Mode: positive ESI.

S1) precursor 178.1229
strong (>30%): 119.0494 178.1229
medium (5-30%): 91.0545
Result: Composition C11H16NO+; not identified further. Elutes at 0.5 min.
Possible structures for C11H16NO [M]+ (probability): trimethyl(phenacyl)azanium, C[N+](C)(C)CC(=O)c1ccccc1 0.14; (2-formylphenyl)methyl-trimethylazanium, C[N+](C)(C)Cc1ccccc1C=O 0.09; trimethyl-(4-methylbenzoyl)azanium, Cc1ccc(C(=O)[N+](C)(C)C)cc1 0.07; [(E)-2-(4-hydroxyphenyl)ethenyl]-trimethylazanium, C[N+](C)(C)C=Cc1ccc(O)cc1 0.06; something else 0.64
Fragment ions: 178.1229 C11H16NO+ (precursor); 119.0494 C8H7O+ (loss of C3H9N); 91.0545 C7H7+ (loss of C4H9NO)

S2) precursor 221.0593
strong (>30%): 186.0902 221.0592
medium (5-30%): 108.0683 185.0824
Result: C10H10ClN4+; most likely C10H9ClN4 as [M+H]+. No structure assigned. Elutes at 0.7 min.
Possible structures for C10H9ClN4 [M+H]+ (probability): 4-N-(6-chloropyridazin-3-yl)benzene-1,4-diamine, Nc1ccc(Nc2ccc(Cl)nn2)cc1 0.29; 4-N-(5-chloropyrimidin-2-yl)benzene-1,4-diamine, Nc1ccc(Nc2ncc(Cl)cn2)cc1 0.04; Nc1ccc(Nc2nccc(Cl)n2)cc1 (in silico) 0.03; something else 0.64
Fragment ions: 221.0592 C10H10ClN4+ (precursor); 186.0902 C10H10N4+•; 185.0824 C10H9N4+ (loss of HCl); 108.0683 C6H8N2+•

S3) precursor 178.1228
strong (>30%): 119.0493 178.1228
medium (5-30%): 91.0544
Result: Composition C11H16NO+; not identified further. Elutes at 1.8 min.
Fragment ions: 178.1228 C11H16NO+ (precursor); 119.0493 C8H7O+ (loss of C3H9N); 91.0544 C7H7+ (loss of C4H9NO)

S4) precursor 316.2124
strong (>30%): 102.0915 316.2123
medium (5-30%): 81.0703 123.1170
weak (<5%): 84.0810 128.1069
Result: C16H30NO5+; most likely C16H29NO5 as [M+H]+. No structure assigned. Likely class: Fatty Acyls. Elutes at 2.0 min.
Possible structures for C16H29NO5 [M+H]+ (probability): COC(=O)CCC(=O)OCCN1C(C)(C)CC(O)CC1(C)C 0.11; CC1(C)CC(OC(=O)CCCC(=O)O)CC(C)(C)N1CCO (in silico) 0.03; COC(=O)CCC(=O)OC1CC(C)(C)N(CCO)C(C)(C)C1 (in silico) 0.03; something else 0.83
Fragment ions: 316.2123 C16H30NO5+ (precursor); 128.1069 C7H14NO+; 123.1170 C9H15+; 102.0915 C5H12NO+; 84.0810 C5H10N+; 81.0703 C6H9+

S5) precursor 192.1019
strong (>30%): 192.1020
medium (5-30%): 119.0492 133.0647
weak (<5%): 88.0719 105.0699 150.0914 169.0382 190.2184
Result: Composition C11H14NO2+; not identified further. Elutes at 2.2 min.
Fragment ions: 192.1020 C11H14NO2+ (precursor); 150.0914 C9H12NO+ (loss of C2H2O); 133.0647 C9H9O+ (loss of C2H5NO); 119.0492 C8H7O+ (loss of C3H7NO); 105.0699 C8H9+ (loss of C3H5NO2)

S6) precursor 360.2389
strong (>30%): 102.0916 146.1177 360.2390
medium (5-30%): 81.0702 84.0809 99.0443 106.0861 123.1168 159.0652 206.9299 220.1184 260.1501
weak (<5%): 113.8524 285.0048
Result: C18H34NO6+; most likely C18H33NO6 as [M+H]+. No structure assigned. Elutes at 2.4 min.
Possible structures for C18H33NO6 [M+H]+ (probability): COC(=O)CCC(=O)OC1CC(C)(C)N(OCC(C)(C)O)C(C)(C)C1 0.04; CC(C)(O)CON1C(C)(C)CC(OC(=O)CCCC(=O)O)CC1(C)C 0.03; CC1(C)CC(O)CC(C)(C)N1CCOCCOC(=O)CCCC(=O)O (in silico) 0.03; something else 0.90
Fragment ions: 360.2390 C18H34NO6+ (precursor); 260.1501 C12H22NO5+; 220.1184 C9H18NO5+; 159.0652 C7H11O4+; 146.1177 C7H16NO2+; 123.1168 C9H15+; 106.0861 C4H12NO2+; 102.0916 C5H12NO+; 99.0443 C5H7O2+; 84.0809 C5H10N+; 81.0702 C6H9+

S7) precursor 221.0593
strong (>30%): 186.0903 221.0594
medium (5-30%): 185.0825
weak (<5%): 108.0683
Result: C10H10ClN4+; most likely C10H9ClN4 as [M+H]+. No structure assigned. Elutes at 2.8 min.
Possible structures for C10H9ClN4 [M+H]+ (probability): 4-N-(6-chloropyridazin-3-yl)benzene-1,4-diamine, Nc1ccc(Nc2ccc(Cl)nn2)cc1 0.29; 4-N-(5-chloropyrimidin-2-yl)benzene-1,4-diamine, Nc1ccc(Nc2ncc(Cl)cn2)cc1 0.04; Nc1ccc(Nc2nccc(Cl)n2)cc1 (in silico) 0.03; something else 0.64
Fragment ions: 221.0594 C10H10ClN4+ (precursor); 186.0903 C10H10N4+•; 185.0825 C10H9N4+ (loss of HCl)

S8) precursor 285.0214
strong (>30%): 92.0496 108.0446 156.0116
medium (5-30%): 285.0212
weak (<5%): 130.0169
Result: [M+H]+, C10H9ClN4O2S, Nc1ccc(S(=O)(=O)Nc2ccc(Cl)nn2)cc1, Sulfachloropyridazine [level 2]. (Benzene and substituted derivatives). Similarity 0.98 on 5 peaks. Elutes at 2.8 min.
Fragment ions: 285.0212 C10H10ClN4O2S+ (precursor); 156.0116 C6H6NO2S+; 130.0169 C4H5ClN3+; 108.0446 C6H6NO+; 92.0496 C6H6N+

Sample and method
Instrument: Q Exactive
Run type: blank
Project: Homechem LCMS data
Repository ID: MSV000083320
